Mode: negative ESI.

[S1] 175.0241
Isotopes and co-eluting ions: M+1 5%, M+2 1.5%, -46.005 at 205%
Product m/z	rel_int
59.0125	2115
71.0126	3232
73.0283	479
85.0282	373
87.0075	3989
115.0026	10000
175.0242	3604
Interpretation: Putatively Ascorbic acid (C6H8O6, [M-H]-): O=C1OC(C(O)CO)C(O)=C1O The spectrum does not separate it from OCC(O)c1oc(O)c(O)c1O. RT = 1.6 min Energy setting: 30.
Peak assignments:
- m/z 59.0125 C2H3O2-
- m/z 71.0126 C3H3O2-
- m/z 73.0283 C3H5O2-
- m/z 85.0282 C4H5O2- (loss of C2H2O4)
- m/z 87.0075 C3H3O3- (loss of C3H4O3)
- m/z 115.0026 C4H3O4- (loss of C2H4O2)
- m/z 175.0242 C6H7O6- (precursor)

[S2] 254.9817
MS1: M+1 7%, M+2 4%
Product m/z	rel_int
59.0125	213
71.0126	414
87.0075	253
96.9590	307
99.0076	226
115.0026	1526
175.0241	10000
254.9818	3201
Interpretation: Likely formula C6H8O9S ([M-H]-, ion C6H7O9S-). Estimated probability 0.99. RT = 1.4 min Energy setting: 30.
Peak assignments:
- m/z 71.0126 C3H3O2-
- m/z 115.0026 C4H3O4-
- m/z 175.0241 C6H7O6- (loss of SO3)
- m/z 254.9818 C6H7O9S- (precursor)
Structure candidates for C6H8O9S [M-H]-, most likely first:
- ascorbic acid 2-sulfate, O=C1OC(C(O)CO)C(O)=C1OS(=O)(=O)O (26%)
- Ascorbic acid 3-sulfate, O=C1OC(C(O)CO)C(OS(=O)(=O)O)=C1O (8%)
- none of these (66%)

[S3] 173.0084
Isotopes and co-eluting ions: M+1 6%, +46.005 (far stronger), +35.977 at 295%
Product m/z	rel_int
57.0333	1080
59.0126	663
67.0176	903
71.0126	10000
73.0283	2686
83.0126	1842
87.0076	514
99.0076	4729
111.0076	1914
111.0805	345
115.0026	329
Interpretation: Likely formula C6H6O6 ([M-H]-, ion C6H5O6-). Estimated probability 0.91. RT = 1.3 min Energy setting: 30.
Peak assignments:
- m/z 57.0333 C3H5O-
- m/z 59.0126 C2H3O2-
- m/z 67.0176 C4H3O-
- m/z 71.0126 C3H3O2-
- m/z 73.0283 C3H5O2- (loss of C3O4)
- m/z 83.0126 C4H3O2- (loss of C2H2O4)
- m/z 87.0076 C3H3O3- (loss of C3H2O3)
- m/z 99.0076 C4H3O3- (loss of C2H2O3)
- m/z 111.0076 C5H3O3- (loss of CH2O3)

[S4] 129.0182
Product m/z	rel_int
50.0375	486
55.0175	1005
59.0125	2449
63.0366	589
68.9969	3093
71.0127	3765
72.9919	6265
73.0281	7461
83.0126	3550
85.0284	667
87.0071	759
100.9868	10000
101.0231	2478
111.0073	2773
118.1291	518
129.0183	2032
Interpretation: Composition C5H5O4-; not identified further. Estimated probability 0.92. RT = 1.4 min Energy setting: 30.
Peak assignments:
- m/z 55.0175 C3H3O- (loss of C2H2O3)
- m/z 59.0125 C2H3O2- (loss of C3H2O2)
- m/z 68.9969 C3HO2- (loss of C2H4O2)
- m/z 71.0127 C3H3O2- (loss of C2H2O2)
- m/z 72.9919 C2HO3- (loss of C3H4O)
- m/z 73.0281 C3H5O2- (loss of C2O2)
- m/z 83.0126 C4H3O2- (loss of CH2O2)
- m/z 85.0284 C4H5O2- (loss of CO2)
- m/z 87.0071 C3H3O3- (loss of C2H2O)
- m/z 100.9868 C3HO4- (loss of C2H4)
- m/z 101.0231 C4H5O3- (loss of CO)
- m/z 111.0073 C5H3O3- (loss of H2O)
- m/z 129.0183 C5H5O4- (precursor)

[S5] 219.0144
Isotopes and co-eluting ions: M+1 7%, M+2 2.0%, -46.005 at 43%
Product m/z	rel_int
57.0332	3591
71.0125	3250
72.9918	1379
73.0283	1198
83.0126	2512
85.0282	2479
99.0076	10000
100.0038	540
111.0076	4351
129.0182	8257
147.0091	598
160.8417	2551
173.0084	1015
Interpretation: Composition C7H7O8-; not identified further. Estimated probability 0.99. RT = 1.6 min Energy setting: 30.
Peak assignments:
- m/z 57.0332 C3H5O-
- m/z 71.0125 C3H3O2-
- m/z 72.9918 C2HO3-
- m/z 73.0283 C3H5O2-
- m/z 83.0126 C4H3O2-
- m/z 85.0282 C4H5O2-
- m/z 99.0076 C4H3O3-
- m/z 111.0076 C5H3O3-
- m/z 129.0182 C5H5O4- (loss of C2H2O4)
- m/z 173.0084 C6H5O6- (loss of CH2O2)

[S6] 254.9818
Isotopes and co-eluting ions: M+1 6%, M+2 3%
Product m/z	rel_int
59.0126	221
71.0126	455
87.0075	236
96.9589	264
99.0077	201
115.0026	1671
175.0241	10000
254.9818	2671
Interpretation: Likely formula C6H8O9S ([M-H]-, ion C6H7O9S-). Estimated probability 0.99. RT = 1.4 min Energy setting: 30.
Peak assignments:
- m/z 71.0126 C3H3O2-
- m/z 115.0026 C4H3O4-
- m/z 175.0241 C6H7O6- (loss of SO3)
- m/z 254.9818 C6H7O9S- (precursor)
Structure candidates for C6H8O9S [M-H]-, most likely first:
- ascorbic acid 2-sulfate, O=C1OC(C(O)CO)C(O)=C1OS(=O)(=O)O (26%)
- Ascorbic acid 3-sulfate, O=C1OC(C(O)CO)C(OS(=O)(=O)O)=C1O (8%)
- none of these (66%)

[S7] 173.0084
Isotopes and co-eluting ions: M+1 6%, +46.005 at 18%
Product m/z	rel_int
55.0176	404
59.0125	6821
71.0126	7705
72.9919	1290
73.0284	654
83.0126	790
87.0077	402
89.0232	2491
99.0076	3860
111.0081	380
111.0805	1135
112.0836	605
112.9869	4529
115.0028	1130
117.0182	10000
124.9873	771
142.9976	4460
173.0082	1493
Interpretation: Composition C6H5O6-; not identified further. Estimated probability 0.92. RT = 1.4 min Energy setting: 30.
Peak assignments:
- m/z 55.0176 C3H3O-
- m/z 59.0125 C2H3O2-
- m/z 71.0126 C3H3O2-
- m/z 72.9919 C2HO3-
- m/z 73.0284 C3H5O2- (loss of C3O4)
- m/z 83.0126 C4H3O2- (loss of C2H2O4)
- m/z 87.0077 C3H3O3- (loss of C3H2O3)
- m/z 89.0232 C3H5O3- (loss of C3O3)
- m/z 99.0076 C4H3O3- (loss of C2H2O3)
- m/z 112.9869 C4HO4- (loss of C2H4O2)
- m/z 115.0028 C4H3O4- (loss of C2H2O2)
- m/z 117.0182 C4H5O4- (loss of C2O2)
- m/z 142.9976 C5H3O5- (loss of CH2O)
- m/z 173.0082 C6H5O6- (precursor)

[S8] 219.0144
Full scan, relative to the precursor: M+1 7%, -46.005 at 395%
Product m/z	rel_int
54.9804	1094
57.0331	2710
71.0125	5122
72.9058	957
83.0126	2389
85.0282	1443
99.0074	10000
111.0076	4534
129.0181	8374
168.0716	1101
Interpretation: Composition C7H7O8-; not identified further. Estimated probability 0.99. RT = 1.4 min Energy setting: 30.
Peak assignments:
- m/z 57.0331 C3H5O-
- m/z 71.0125 C3H3O2-
- m/z 83.0126 C4H3O2-
- m/z 85.0282 C4H5O2-
- m/z 99.0074 C4H3O3-
- m/z 111.0076 C5H3O3-
- m/z 129.0181 C5H5O4- (loss of C2H2O4)

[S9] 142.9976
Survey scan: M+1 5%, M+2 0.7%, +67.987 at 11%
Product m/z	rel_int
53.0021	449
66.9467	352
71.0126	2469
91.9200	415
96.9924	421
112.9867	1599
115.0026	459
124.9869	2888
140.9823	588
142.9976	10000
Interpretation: Composition C5H3O5-; not identified further. Possibly formed in the source. Estimated probability 1.00. RT = 1.5 min Energy setting: 30.
Peak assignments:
- m/z 53.0021 C3HO- (loss of C2H2O4)
- m/z 71.0126 C3H3O2- (loss of C2O3)
- m/z 96.9924 C4HO3- (loss of CH2O2)
- m/z 112.9867 C4HO4- (loss of CH2O)
- m/z 115.0026 C4H3O4- (loss of CO)
- m/z 142.9976 C5H3O5- (precursor)

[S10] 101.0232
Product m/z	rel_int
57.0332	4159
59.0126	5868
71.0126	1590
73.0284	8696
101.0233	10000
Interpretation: Composition C4H5O3-; not identified further. Estimated probability 0.91. RT = 1.2 min Energy setting: 30.
Peak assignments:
- m/z 57.0332 C3H5O- (loss of CO2)
- m/z 59.0126 C2H3O2- (loss of C2H2O)
- m/z 71.0126 C3H3O2- (loss of CH2O)
- m/z 73.0284 C3H5O2- (loss of CO)
- m/z 101.0233 C4H5O3- (precursor)

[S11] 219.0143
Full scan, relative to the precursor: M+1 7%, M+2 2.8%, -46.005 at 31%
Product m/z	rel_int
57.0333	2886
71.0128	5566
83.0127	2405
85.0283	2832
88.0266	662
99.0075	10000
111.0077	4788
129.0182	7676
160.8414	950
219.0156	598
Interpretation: Composition C7H7O8-; not identified further. Estimated probability 0.99. RT = 1.5 min Energy setting: 30.
Peak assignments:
- m/z 57.0333 C3H5O-
- m/z 71.0128 C3H3O2-
- m/z 83.0127 C4H3O2-
- m/z 85.0283 C4H5O2-
- m/z 99.0075 C4H3O3-
- m/z 111.0077 C5H3O3-
- m/z 129.0182 C5H5O4- (loss of C2H2O4)

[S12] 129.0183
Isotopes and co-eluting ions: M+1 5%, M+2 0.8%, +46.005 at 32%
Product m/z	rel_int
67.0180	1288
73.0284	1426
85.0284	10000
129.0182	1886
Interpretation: Composition C5H5O4-; not identified further. Estimated probability 1.00. RT = 1.5 min Energy setting: 30.
Peak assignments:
- m/z 67.0180 C4H3O- (loss of CH2O3)
- m/z 73.0284 C3H5O2- (loss of C2O2)
- m/z 85.0284 C4H5O2- (loss of CO2)
- m/z 129.0182 C5H5O4- (precursor)

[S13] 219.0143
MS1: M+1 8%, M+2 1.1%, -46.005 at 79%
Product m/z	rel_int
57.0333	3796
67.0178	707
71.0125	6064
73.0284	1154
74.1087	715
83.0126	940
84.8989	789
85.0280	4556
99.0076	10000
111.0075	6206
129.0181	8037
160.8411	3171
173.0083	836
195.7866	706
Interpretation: Composition C7H7O8-; not identified further. Estimated probability 0.99. RT = 1.5 min Energy setting: 30.
Peak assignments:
- m/z 57.0333 C3H5O-
- m/z 67.0178 C4H3O-
- m/z 71.0125 C3H3O2-
- m/z 73.0284 C3H5O2-
- m/z 83.0126 C4H3O2-
- m/z 85.0280 C4H5O2-
- m/z 99.0076 C4H3O3-
- m/z 111.0075 C5H3O3-
- m/z 129.0181 C5H5O4- (loss of C2H2O4)
- m/z 173.0083 C6H5O6- (loss of CH2O2)

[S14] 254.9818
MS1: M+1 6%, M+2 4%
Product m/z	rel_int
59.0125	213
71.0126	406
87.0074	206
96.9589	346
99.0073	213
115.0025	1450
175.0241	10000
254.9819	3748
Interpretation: Likely formula C6H8O9S ([M-H]-, ion C6H7O9S-). Estimated probability 0.99. RT = 1.3 min Energy setting: 30.
Peak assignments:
- m/z 71.0126 C3H3O2-
- m/z 115.0025 C4H3O4-
- m/z 175.0241 C6H7O6- (loss of SO3)
- m/z 254.9819 C6H7O9S- (precursor)
Structure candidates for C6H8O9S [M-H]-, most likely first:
- ascorbic acid 2-sulfate, O=C1OC(C(O)CO)C(O)=C1OS(=O)(=O)O (26%)
- Ascorbic acid 3-sulfate, O=C1OC(C(O)CO)C(OS(=O)(=O)O)=C1O (8%)
- none of these (66%)

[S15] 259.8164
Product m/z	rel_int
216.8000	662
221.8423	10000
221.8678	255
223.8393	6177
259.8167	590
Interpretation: Not annotated. RT = 0.9 min Energy setting: 30.

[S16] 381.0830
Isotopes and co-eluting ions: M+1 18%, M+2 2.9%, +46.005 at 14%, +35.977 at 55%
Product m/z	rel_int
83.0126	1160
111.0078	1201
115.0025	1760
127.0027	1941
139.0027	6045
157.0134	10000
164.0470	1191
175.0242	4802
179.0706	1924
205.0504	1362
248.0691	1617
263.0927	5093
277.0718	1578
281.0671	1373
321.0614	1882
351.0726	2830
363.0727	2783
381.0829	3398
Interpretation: Composition C17H17O10-; not identified further. Estimated probability 0.99. RT = 1.3 min Energy setting: 30.
Peak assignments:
- m/z 83.0126 C4H3O2-
- m/z 111.0078 C5H3O3-
- m/z 115.0025 C4H3O4-
- m/z 127.0027 C5H3O4-
- m/z 157.0134 C6H5O5-
- m/z 164.0470 C9H8O3-•
- m/z 175.0242 C6H7O6-
- m/z 179.0706 C10H11O3-
- m/z 205.0504 C11H9O4-
- m/z 381.0829 C17H17O10- (precursor)

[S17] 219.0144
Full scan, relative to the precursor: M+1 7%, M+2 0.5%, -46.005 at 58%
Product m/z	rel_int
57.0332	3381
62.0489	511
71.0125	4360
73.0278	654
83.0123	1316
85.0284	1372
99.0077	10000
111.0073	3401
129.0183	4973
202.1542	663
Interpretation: Composition C7H7O8-; not identified further. Estimated probability 0.99. RT = 1.7 min Energy setting: 30.
Peak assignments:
- m/z 57.0332 C3H5O-
- m/z 71.0125 C3H3O2-
- m/z 73.0278 C3H5O2-
- m/z 83.0123 C4H3O2-
- m/z 85.0284 C4H5O2-
- m/z 99.0077 C4H3O3-
- m/z 111.0073 C5H3O3-
- m/z 129.0183 C5H5O4- (loss of C2H2O4)

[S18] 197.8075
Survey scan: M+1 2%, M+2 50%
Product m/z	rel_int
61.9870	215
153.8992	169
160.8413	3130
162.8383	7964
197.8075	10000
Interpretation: No annotation. RT = 0.9 min Energy setting: 30.

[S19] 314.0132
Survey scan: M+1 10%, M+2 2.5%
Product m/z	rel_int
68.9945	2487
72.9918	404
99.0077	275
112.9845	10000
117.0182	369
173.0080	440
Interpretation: Unassigned. RT = 1.4 min Energy setting: 30.

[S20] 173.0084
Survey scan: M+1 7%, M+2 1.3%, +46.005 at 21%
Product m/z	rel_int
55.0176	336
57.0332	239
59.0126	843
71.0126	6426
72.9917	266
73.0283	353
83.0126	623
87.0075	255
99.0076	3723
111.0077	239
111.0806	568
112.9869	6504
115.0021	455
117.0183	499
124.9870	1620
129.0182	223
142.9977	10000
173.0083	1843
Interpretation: [M-H]-, C6H6O6, O=C1OC(C(O)CO)C(=O)C1=O, Dehydroascorbic acid [level 2]. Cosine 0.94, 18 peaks. RT = 1.4 min Energy setting: 30.
Peak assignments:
- m/z 55.0176 C3H3O-
- m/z 57.0332 C3H5O-
- m/z 59.0126 C2H3O2- acetate or sugar cross-ring ion
- m/z 71.0126 C3H3O2-
- m/z 72.9917 C2HO3-
- m/z 73.0283 C3H5O2- (loss of C3O4)
- m/z 83.0126 C4H3O2- (loss of C2H2O4)
- m/z 87.0075 C3H3O3- (loss of C3H2O3)
- m/z 99.0076 C4H3O3- (loss of C2H2O3)
- m/z 111.0077 C5H3O3- (loss of CH2O3)
- m/z 112.9869 C4HO4- (*C1OC(=O)C(=O)C1=O)
- m/z 115.0021 C4H3O4- (loss of C2H2O2)
- m/z 129.0182 C5H5O4- (loss of CO2)
- m/z 142.9977 C5H3O5- (loss of CH2O)
- m/z 173.0083 C6H5O6- (precursor)

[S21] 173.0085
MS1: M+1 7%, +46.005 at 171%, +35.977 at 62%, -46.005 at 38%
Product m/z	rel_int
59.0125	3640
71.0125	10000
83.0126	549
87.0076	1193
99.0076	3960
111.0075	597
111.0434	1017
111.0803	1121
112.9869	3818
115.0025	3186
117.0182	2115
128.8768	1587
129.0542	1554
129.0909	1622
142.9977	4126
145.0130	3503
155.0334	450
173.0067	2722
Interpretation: C6H6O6, [M-H]-: Dehydroascorbic acid or an isomer (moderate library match). C1(C(O)CO)OC(=O)C(=O)C1=O. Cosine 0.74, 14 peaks. RT = 1.7 min Energy setting: 30.
Peak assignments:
- m/z 59.0125 C2H3O2-
- m/z 71.0125 C3H3O2-
- m/z 83.0126 C4H3O2- (loss of C2H2O4)
- m/z 87.0076 C3H3O3- (loss of C3H2O3)
- m/z 99.0076 C4H3O3- (loss of C2H2O3)
- m/z 111.0075 C5H3O3- (loss of CH2O3)
- m/z 112.9869 C4HO4- (loss of C2H4O2)
- m/z 115.0025 C4H3O4- (loss of C2H2O2)
- m/z 142.9977 C5H3O5- (loss of CH2O)
- m/z 173.0067 C6H5O6- (precursor)

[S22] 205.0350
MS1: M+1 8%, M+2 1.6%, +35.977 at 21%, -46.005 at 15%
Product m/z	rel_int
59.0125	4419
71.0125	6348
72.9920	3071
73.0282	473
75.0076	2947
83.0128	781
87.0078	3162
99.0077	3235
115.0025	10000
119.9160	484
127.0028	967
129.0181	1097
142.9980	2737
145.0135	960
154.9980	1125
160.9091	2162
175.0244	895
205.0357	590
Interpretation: Composition C7H9O7-; not identified further. Estimated probability 1.00. RT = 1.7 min Energy setting: 30.
Peak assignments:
- m/z 59.0125 C2H3O2-
- m/z 71.0125 C3H3O2-
- m/z 72.9920 C2HO3-
- m/z 73.0282 C3H5O2-
- m/z 75.0076 C2H3O3-
- m/z 83.0128 C4H3O2-
- m/z 87.0078 C3H3O3-
- m/z 99.0077 C4H3O3-
- m/z 115.0025 C4H3O4- (loss of C3H6O3)
- m/z 127.0028 C5H3O4- (loss of C2H6O3)
- m/z 129.0181 C5H5O4- (loss of C2H4O3)
- m/z 142.9980 C5H3O5- (loss of C2H6O2)
- m/z 145.0135 C5H5O5- (loss of C2H4O2)
- m/z 175.0244 C6H7O6- (loss of CH2O)
- m/z 205.0357 C7H9O7- (precursor)

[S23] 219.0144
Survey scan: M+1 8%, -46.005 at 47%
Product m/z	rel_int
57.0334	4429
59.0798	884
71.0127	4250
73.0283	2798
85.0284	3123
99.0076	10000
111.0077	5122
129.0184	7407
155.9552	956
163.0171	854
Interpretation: Composition C7H7O8-; not identified further. Estimated probability 0.99. RT = 1.7 min Energy setting: 30.
Peak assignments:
- m/z 57.0334 C3H5O-
- m/z 71.0127 C3H3O2-
- m/z 73.0283 C3H5O2-
- m/z 85.0284 C4H5O2-
- m/z 99.0076 C4H3O3-
- m/z 111.0077 C5H3O3-
- m/z 129.0184 C5H5O4- (loss of C2H2O4)

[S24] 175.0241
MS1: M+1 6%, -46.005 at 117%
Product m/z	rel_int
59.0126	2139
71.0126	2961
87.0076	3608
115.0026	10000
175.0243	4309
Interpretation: Level 2: Ascorbic acid | C6H8O6 | [M-H]- | O=C1OC(C(O)CO)C(O)=C1O The spectrum does not separate it from OCC(O)c1oc(O)c(O)c1O. RT = 1.7 min Energy setting: 30.
Peak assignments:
- m/z 59.0126 C2H3O2-
- m/z 71.0126 C3H3O2-
- m/z 87.0076 C3H3O3- (loss of C3H4O3)
- m/z 115.0026 C4H3O4- (loss of C2H4O2)
- m/z 175.0243 C6H7O6- (precursor)

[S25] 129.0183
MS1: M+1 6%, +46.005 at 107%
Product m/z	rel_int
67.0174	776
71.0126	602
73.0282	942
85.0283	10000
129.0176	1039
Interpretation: Composition C5H5O4-; not identified further. Estimated probability 1.00. RT = 1.7 min Energy setting: 30.
Peak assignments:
- m/z 67.0174 C4H3O- (loss of CH2O3)
- m/z 71.0126 C3H3O2- (loss of C2H2O2)
- m/z 73.0282 C3H5O2- (loss of C2O2)
- m/z 85.0283 C4H5O2- (loss of CO2)
- m/z 129.0176 C5H5O4- (precursor)

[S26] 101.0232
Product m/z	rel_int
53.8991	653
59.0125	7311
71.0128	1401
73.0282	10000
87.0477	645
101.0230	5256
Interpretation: Composition C4H5O3-; not identified further. Estimated probability 0.91. RT = 1.4 min Energy setting: 30.
Peak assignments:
- m/z 59.0125 C2H3O2- (loss of C2H2O)
- m/z 71.0128 C3H3O2- (loss of CH2O)
- m/z 73.0282 C3H5O2- (loss of CO)
- m/z 101.0230 C4H5O3- (precursor)

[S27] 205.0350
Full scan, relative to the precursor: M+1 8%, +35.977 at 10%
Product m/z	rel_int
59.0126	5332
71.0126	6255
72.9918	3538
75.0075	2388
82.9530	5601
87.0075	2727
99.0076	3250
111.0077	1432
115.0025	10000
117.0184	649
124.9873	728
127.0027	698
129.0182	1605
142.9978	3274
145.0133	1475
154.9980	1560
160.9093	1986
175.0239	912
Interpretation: Composition C7H9O7-; not identified further. Estimated probability 1.00. RT = 1.6 min Energy setting: 30.
Peak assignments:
- m/z 59.0126 C2H3O2-
- m/z 71.0126 C3H3O2-
- m/z 72.9918 C2HO3-
- m/z 75.0075 C2H3O3-
- m/z 87.0075 C3H3O3-
- m/z 99.0076 C4H3O3-
- m/z 111.0077 C5H3O3- (loss of C2H6O4)
- m/z 115.0025 C4H3O4- (loss of C3H6O3)
- m/z 117.0184 C4H5O4- (loss of C3H4O3)
- m/z 127.0027 C5H3O4- (loss of C2H6O3)
- m/z 129.0182 C5H5O4- (loss of C2H4O3)
- m/z 142.9978 C5H3O5- (loss of C2H6O2)
- m/z 145.0133 C5H5O5- (loss of C2H4O2)
- m/z 175.0239 C6H7O6- (loss of CH2O)

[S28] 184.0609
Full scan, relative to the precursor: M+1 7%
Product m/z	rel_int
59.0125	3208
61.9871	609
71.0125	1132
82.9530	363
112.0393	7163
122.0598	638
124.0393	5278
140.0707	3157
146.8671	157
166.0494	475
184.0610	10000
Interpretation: Composition C8H10NO4-; not identified further. Estimated probability 1.00. RT = 1.6 min Energy setting: 30.
Peak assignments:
- m/z 59.0125 C2H3O2-
- m/z 71.0125 C3H3O2-
- m/z 112.0393 C5H6NO2- (loss of C3H4O2)
- m/z 122.0598 C7H8NO- (loss of CH2O3)
- m/z 124.0393 C6H6NO2- (loss of C2H4O2)
- m/z 140.0707 C7H10NO2- (loss of CO2)
- m/z 166.0494 C8H8NO3- (loss of H2O)
- m/z 184.0610 C8H10NO4- (precursor)

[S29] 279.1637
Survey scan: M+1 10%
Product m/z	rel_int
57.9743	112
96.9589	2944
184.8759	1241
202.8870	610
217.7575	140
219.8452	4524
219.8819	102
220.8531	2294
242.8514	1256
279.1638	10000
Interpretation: Not annotated. RT = 1.0 min Energy setting: 30.

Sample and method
Sample origin: Arabidopsis thaliana
Instrument: Thermo Q Exactive HF hybrid Orbitrap
Sample: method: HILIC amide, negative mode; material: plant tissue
Data set: Arabidopsis Nit1 knockout metabolomics
Repository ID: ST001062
